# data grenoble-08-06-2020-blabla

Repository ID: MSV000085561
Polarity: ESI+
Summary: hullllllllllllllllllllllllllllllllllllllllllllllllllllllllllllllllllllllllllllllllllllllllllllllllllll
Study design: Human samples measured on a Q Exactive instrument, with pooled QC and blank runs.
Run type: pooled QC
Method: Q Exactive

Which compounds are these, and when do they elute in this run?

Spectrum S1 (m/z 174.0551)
strong (>30%): 132.045 [C8H6NO+] 146.060 [C9H8NO+] 174.055 [precursor]
medium (5-30%): 118.065 [C8H8N+] 128.107 132.081
weak (<5%): 70.066 85.065 91.054 111.081 114.055 120.045 [C7H6NO+] 128.050 [C9H6N+] 128.070 133.007 151.018 158.095 159.104
Spectrum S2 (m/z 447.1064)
strong (>30%): 140.016 [C6H6NOS+] 182.027 [C8H8NO2S+] 208.043 [C10H10NO2S+] 271.074 447.106 [precursor]
medium (5-30%): 166.032 [C8H8NOS+]
weak (<5%): 85.029 [C4H5O2+] 113.023 149.005 225.069 [C10H13N2O2S+] 254.048
Spectrum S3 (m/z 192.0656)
strong (>30%): 146.060 [C9H8NO+] 174.055 [C10H8NO2+]
medium (5-30%): 94.066 [C6H8N+] 99.008 [C4H3O3+] 104.050 [C7H6N+] 132.044 [C8H6NO+] 150.055 [C8H8NO2+] 192.065 [precursor]
weak (<5%): 118.065 [C8H8N+] 120.045 136.076 164.070 [C9H10NO2+]
Spectrum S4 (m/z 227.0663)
strong (>30%): 113.035 [C4H5N2O2+] 148.039 [C8H6NO2+]
medium (5-30%): 69.034 [C4H5O+] 70.029 [C3H4NO+] 73.029 [C3H5O2+] 97.029 [C5H5O2+] 115.039 191.045 [C9H7N2O3+] 209.056 [C9H9N2O4+] 227.067 [precursor]
weak (<5%): 53.039 [C4H5+] 55.055 57.071 69.070 [C5H9+] 95.086 96.008 97.102 203.938
Spectrum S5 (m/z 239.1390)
strong (>30%): 222.112 [C12H16NO3+] 239.139 [precursor]
medium (5-30%): 84.045 [C4H6NO+] 93.070 [C7H9+] 101.071 110.097 [C7H12N+] 130.050 [C5H8NO3+] 148.112 [C10H14N+] 176.107 [C11H14NO+] 194.117
weak (<5%): 57.071 81.071 85.029 [C4H5O2+] 91.055 95.086 136.112 169.036 193.134 [C11H17N2O+]
Spectrum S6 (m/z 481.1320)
strong (>30%): 86.097 [C5H12N+] 125.004 [C4H3N3S+•] 396.042 481.132 [precursor]
medium (5-30%): 80.050 [C5H6N+] 85.011 [C4H5S+] 97.011 [C5H5S+] 112.022 [C5H6NS+] 126.012 [C4H4N3S+] 139.032 [C6H7N2S+] 140.016 [C6H6NOS+] 140.999 156.022 [C5H6N3OS+] 167.027 [C7H7N2OS+] 211.029 324.058
weak (<5%): 181.018 244.065
Spectrum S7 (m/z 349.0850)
strong (>30%): 114.001 [C4H4NOS+]
medium (5-30%): 70.066 [C4H8N+] 86.006 [C3H4NS+] 114.037 [C5H8NS+] 134.060 [C8H8NO+] 137.005 [C7H5OS+] 160.043 [C6H10NO2S+] 165.066 [C8H9N2O2+] 180.048 [C9H10NOS+] 208.042 [C10H10NO2S+] 211.071 [C9H11N2O4+] 234.021 349.084 [precursor]
weak (<5%): 107.050 122.060 137.071 178.032 321.090
Spectrum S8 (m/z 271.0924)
strong (>30%): 139.050 [C6H7N2O2+] 140.034
medium (5-30%): 57.034 [C3H5O+] 133.050 271.092 [precursor]
weak (<5%): 55.019 [C3H3O+] 69.034 [C4H5O+] 73.029 [C3H5O2+] 85.029 [C4H5O2+] 115.039 122.024 [C6H4NO2+]
Spectrum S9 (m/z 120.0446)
strong (>30%): 92.050 [C6H6N+] 120.045 [precursor]
medium (5-30%): 65.039 [C5H5+] 74.061 97.008
weak (<5%): 56.050 110.061
Spectrum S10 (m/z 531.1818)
strong (>30%): 126.055 [C6H8NO2+] 138.055 [C7H8NO2+] 144.065 [C6H10NO3+] 204.087 [C8H14NO5+]
medium (5-30%): 60.045 [C2H6NO+] 84.045 [C4H6NO+] 96.045 [C5H6NO+] 97.029 [C5H5O2+] 98.061 [C5H8NO+] 114.001 168.065 [C8H10NO3+] 186.076 [C8H12NO4+] 366.111 531.183 [precursor]
weak (<5%): 70.066 [C4H8N+] 80.050 109.029 349.084
Spectrum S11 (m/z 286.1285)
strong (>30%): 85.029 [C4H5O2+] 125.023 [C6H5O3+] 209.044 [C10H9O5+] 286.128 [precursor]
medium (5-30%): 60.082 [C3H10N+] 227.055 [C10H11O6+]
weak (<5%): 57.034 97.029 143.034 144.102 [C7H14NO2+]
Spectrum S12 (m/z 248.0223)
strong (>30%): 108.045 [C6H6NO+] 126.055 [C6H8NO2+] 168.065 [C8H10NO3+] 248.022 [precursor]
medium (5-30%): 125.047
weak (<5%): 80.050 150.055 167.058
Spectrum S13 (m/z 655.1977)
strong (>30%): 152.071 [C8H10NO2+]
medium (5-30%): 110.060 [C6H8NO+] 328.102
weak (<5%): 85.029 141.018 479.166
Spectrum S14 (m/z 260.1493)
strong (>30%): 85.029 [C4H5O2+] 99.044 [C5H7O2+] 260.149 [precursor]
medium (5-30%): 60.082 [C3H10N+] 71.050 [C4H7O+] 117.055 [C5H9O3+] 201.076 [C9H13O5+]
weak (<5%): 59.901 80.947 144.102
Spectrum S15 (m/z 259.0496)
strong (>30%): 126.012 [C4H4N3S+] 144.023 [C4H6N3OS+] 259.049 [precursor]
medium (5-30%): 74.024 [C2H4NO2+] 99.001 [C3H3N2S+] 116.028 [C3H6N3S+] 125.004 [C4H3N3S+•] 146.027
weak (<5%): 55.030 71.991 [C2H2NS+] 93.037 100.022 140.999 156.023 [C5H6N3OS+] 213.070 241.198
Spectrum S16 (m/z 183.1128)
strong (>30%): 100.076 [C5H10NO+] 124.076 [C7H10NO+]
medium (5-30%): 56.050 [C3H6N+] 96.045 [C5H6NO+] 98.060 [C5H8NO+] 113.964 123.092 [C7H11N2+] 141.102 [C7H13N2O+] 183.113 [precursor]
weak (<5%): 72.045 72.938 86.061 90.948 105.034 131.974 141.958 159.969
Spectrum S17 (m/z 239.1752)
strong (>30%): 123.117 [C9H15+] 166.086 [C9H12NO2+] 239.175 [precursor]
medium (5-30%): 81.070 [C6H9+]
weak (<5%): 57.071 58.066 [C3H8N+] 67.055 [C5H7+] 84.081 95.086 [C7H11+] 100.040 [C4H6NO2+] 136.075 148.076 222.149
Spectrum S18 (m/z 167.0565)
strong (>30%): 124.051 [C5H6N3O+] 167.056 [precursor]
medium (5-30%): 84.960 142.061
weak (<5%): 55.030 69.046 96.056 102.971 120.981 143.997 149.045 150.030 [C6H4N3O2+]
Spectrum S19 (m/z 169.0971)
strong (>30%): 70.066 [C4H8N+] 169.097 [precursor]
medium (5-30%): 72.045 [C3H6NO+] 98.060 [C5H8NO+] 141.102 [C7H13N2O+]
weak (<5%): 67.055 81.070 95.086 96.081 [C6H10N+] 109.048 109.065 121.084 123.080 127.059 128.019 128.951 146.961 151.087
Spectrum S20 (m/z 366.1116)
strong (>30%): 114.001 [C4H4NOS+] 208.042 [C10H10NO2S+] 349.084
medium (5-30%): 70.066 [C4H8N+] 86.006 [C3H4NS+] 114.037 [C5H8NS+] 134.060 [C8H8NO+] 160.043 [C6H10NO2S+] 165.066 [C8H9N2O2+ from *NC(=O)C(N)c1ccc(O)cc1] 211.071 [C9H11N2O4+]
weak (<5%): 107.049 [C7H7O+] 122.060 [C7H8NO+ from *C(N)c1ccc(O)cc1] 137.005 [C7H5OS+] 137.071 [C7H9N2O+] 162.055 [C9H8NO2+] 180.047 190.049 234.021

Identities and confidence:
S1 (174.0551): Ion formula C10H8NO2+; adduct and structure open. Possibly formed in the source. Elutes at 4.3 min.
S2 (447.1064): C17H23N2O10S+; most likely C17H22N2O10S as [M+H]+. No structure assigned. Elutes at 3.9 min.
Possible structures for C17H22N2O10S [M+H]+ (probability): CC(=O)Nc1ccc(OC2OC(C(=O)O)C(O)C(O)C2O)c(SCC(N)C(=O)O)c1 (in silico): 9%; CC(=O)Nc1ccc(O)c(SCC(N)C(=O)OC2OC(C(=O)O)C(O)C(O)C2O)c1 (in silico): 3%; other: 88%
S3 (192.0656): Ion formula C10H10NO3+; adduct and structure open. Elutes at 4.2 min.
S4 (227.0663): C9H11N2O5+; most likely C9H10N2O5 as [M+H]+. No structure assigned. Elutes at 3.6 min.
Possible structures for C9H10N2O5 [M+H]+ (probability): O=c1ccn(C2=CC(O)C(CO)O2)c(=O)[nH]1: 16%; O=c1ccn(C2OC(CO)=CC2O)c(=O)[nH]1: 12%; O=c1ccn2c(n1)OCC1OC2C(O)C1O: 4%; O=c1ccn2c(n1)OC1C(CO)OC2C1O: 3%; other: 65%
S5 (239.1390): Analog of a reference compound (NC(=O)CCC(NCCc1ccccc1)C(=O)O); mass difference -12.0000, -C. Formula C12H18N2O3, [M+H]+. The formula is firmer than the structure. Elutes at 4.3 min.
S6 (481.1320): Ion formula C19H25N6O5S2+; adduct and structure open. Elutes at 4.4 min.
Possible structures for C19H24N6O5S2 [M+H]+ (probability): CON=C(C(=O)NC1C(=O)N2C(C(=O)[O-])C(C[N+]3(C)CCCC3)=CSC12)c1csc(N)n1: 30%; other: 70%
S7 (349.0850): C16H17N2O5S+; most likely C16H16N2O5S as [M+H]+. No structure assigned. Likely class: Peptidomimetics. Elutes at 4.4 min.
S8 (271.0924): Level 3: related to the [M]+ ion of Nicotinamide riboside, NC(=O)c1ccc[n+](C2OC(CO)C(O)C2O)c1, with +O (+15.9949 Da). That gives C11H15N2O6+. The scaffold is a hypothesis. Elutes at 4.2 min.
S9 (120.0446): Ion formula C7H6NO+; adduct and structure open. Possibly formed in the source. Elutes at 4.3 min.
S10 (531.1818): C22H31N2O13+; most likely C22H30N2O13 as [M+H]+. No structure assigned. Likely class: Organooxygen compounds. Elutes at 4.4 min.
S11 (286.1285): Ion formula C13H20NO6+; adduct and structure open. Elutes at 4.2 min.
S12 (248.0223): C8H10NO6S+; most likely C8H9NO6S as [M+H]+. No structure assigned. Likely class: Organic sulfuric acids and derivatives. Elutes at 4.4 min.
Possible structures for C8H9NO6S [M+H]+ (probability): (5-acetamido-2-hydroxyphenyl) hydrogen sulfate, CC(=O)Nc1ccc(O)c(OS(=O)(=O)O)c1: 30%; CC(=O)Nc1ccc(OS(=O)(=O)O)c(O)c1 (in silico): 8%; 4-(acetylamino)-3-hydroxyphenyl hydrogen sulfate, CC(=O)Nc1ccc(OS(=O)(=O)O)cc1O: 5%; other: 57%
S13 (655.1977): Ion formula C28H35N2O16+; adduct and structure open. Likely class: Organooxygen compounds. Elutes at 4.3 min.
Possible structures for C14H17NO8 [2M+H]+ (probability): Acetaminophen glucuronide, CC(=O)Nc1ccc(OC2OC(C(=O)O)C(O)C(O)C2O)cc1: 30%; other: 70%
S14 (260.1493): [M+H]+ of CAR 5:1;O, C12H21NO5 (rule-based lipid annotation). The places of the oxygens and of any double bond are not determined. Elutes at 3.6 min.
S15 (259.0496): C8H11N4O4S+; most likely C8H10N4O4S as [M+H]+. No structure assigned. Elutes at 3.9 min.
Possible structures for C8H10N4O4S [M+H]+ (probability): CON=C(C(=O)NCC(=O)O)c1csc(N)n1 (in silico): 20%; Nc1nc(C(C=O)=NOCC(N)C(=O)O)cs1: 4%; other: 76%
S16 (183.1128): Ion formula C9H15N2O2+; adduct and structure open. Elutes at 4.3 min.
Possible structures for C9H14N2O2 [M+H]+ (probability): CC(=O)NCCCN1CC=CC1=O (in silico): 9%; CC#CC(=O)NCCCNC(C)=O (in silico): 4%; other: 87%
S17 (239.1752): C13H23N2O2+; most likely C13H22N2O2 as [M+H]+. No structure assigned. Elutes at 4.4 min.
Possible structures for C13H22N2O2 [M+H]+ (probability): 1-(2,2,6,6-tetramethylpiperidin-4-yl)pyrrolidine-2,5-dione, CC1(C)CC(N2C(=O)CCC2=O)CC(C)(C)N1: 49%; 1-(2,2,6,6-tetramethylpiperidin-4-yl)pyrrolidine-2,4-dione, CC1(C)CC(N2CC(=O)CC2=O)CC(C)(C)N1: 12%; 3-(2,2,6,6-tetramethylpiperidin-4-yl)pyrrolidine-2,5-dione, CC1(C)CC(C2CC(=O)NC2=O)CC(C)(C)N1: 4%; other: 35%
S18 (167.0565): C6H7N4O2+; most likely C6H6N4O2 as [M+H]+. No structure assigned. Likely class: Imidazopyrimidines. Elutes at 4.2 min.
Possible structures for C6H6N4O2 [M+H]+ (probability): 7-methylxanthine, Cn1cnc2nc(O)nc(O)c21: 26%; 8-Methylxanthine, Cc1nc2[nH]c(=O)[nH]c(=O)c2[nH]1: 9%; 9-Methylxanthine, Cn1cnc2c(=O)[nH]c(=O)[nH]c21: 5%; 5-amino-3-methylimidazo[4,5-d][1,3]oxazin-7-one, Cn1cnc2c(=O)oc(N)nc21: 3%; other: 57%
S19 (169.0971): Ion formula C8H13N2O2+; adduct and structure open. Likely class: Carboxylic acids and derivatives. Elutes at 4.4 min.
S20 (366.1116): C16H19N3O5S, seen as [M+H]+. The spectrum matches Amoxicillin, CC1(C)SC2C(NC(=O)C(N)c3ccc(O)cc3)C(=O)N2C1C(=O)O (MSI level 2). Compound class: Organoheterocyclic compounds > Lactams. Elutes at 4.4 min.
